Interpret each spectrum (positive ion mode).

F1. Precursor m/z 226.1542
(108.0779,5)  (125.0702,34)[C6H9N2O+]  (126.0740,6)  (141.1033,5)[C7H13N2O+ (C4H7NO lost)]  (142.0842,13)[C7H12NO2+ (C4H8N2 lost)]  (153.0656,8)[C7H9N2O2+ (C4H11N lost)]  (154.0693,25)  (155.0771,6)  (181.0978,7)[C9H13N2O2+ (C2H7N lost)]  (181.1348,12)[C10H17N2O+ (CH3NO lost)]  (182.1283,6)[C9H16N3O+ (C2H4O lost)]  (209.1270,100)[C11H17N2O2+ (NH3 lost)]  (210.1243,9)[C10H16N3O2+ (CH4 lost)]  (226.1512,6)
Ion C11H20N3O2+, likely [M+H]+ of C11H19N3O2; structure open. Likely class: Carboxylic acids and derivatives. Elutes at 0.4 min.
Possible structures for C11H19N3O2 [M+H]+ (probability): NCCCCC1NC(=O)C2CCCN2C1=O: 0.39; none of these: 0.61

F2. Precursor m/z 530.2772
(126.0221,47)[C2H8NO3S+]  (208.0634,27)[C7H14NO4S+]  (209.1305,21)[C16H17+]  (223.1486,26)  (227.1431,20)[C16H19O+]  (315.2120,40)  (333.2195,100)[C24H29O+]  (334.2249,23)  (335.2308,22)  (351.2311,58)  (369.2399,23)[C24H33O3+]  (458.2354,27)[C26H36NO4S+ (H8O4 lost)]  (476.2440,28)[C26H38NO5S+ (3 H2O lost)]  (494.2528,16)[C26H40NO6S+ (2 H2O lost)]
Ion C26H44NO8S+, likely [M+H]+ of C26H43NO8S; structure open. Likely class: Steroids and steroid derivatives. Elutes at 3.4 min.

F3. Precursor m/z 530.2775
(126.0229,42)[C2H8NO3S+]  (175.1116,36)[C12H15O+]  (208.0638,42)[C7H14NO4S+]  (223.1479,31)[C17H19+]  (227.1420,31)[C16H19O+]  (300.1249,42)[C14H22NO4S+]  (315.2085,51)[C24H27+]  (333.2196,100)[C24H29O+]  (351.2297,94)[C24H31O2+]  (352.2346,32)  (369.2394,42)[C24H33O3+]  (458.2366,35)[C26H36NO4S+ (H8O4 lost)]  (476.2438,53)[C26H38NO5S+ (3 H2O lost)]  (494.2559,42)[C26H40NO6S+ (2 H2O lost)]
Ion C26H44NO8S+, likely [M+H]+ of C26H43NO8S; structure open. Likely class: Steroids and steroid derivatives. Elutes at 3.5 min.

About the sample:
Source given for the study: animalia
Acquired on: maXis
Preparation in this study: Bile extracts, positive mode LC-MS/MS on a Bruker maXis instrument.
Material: bile
Method: positive mode LC-MS/MS, maXis
Data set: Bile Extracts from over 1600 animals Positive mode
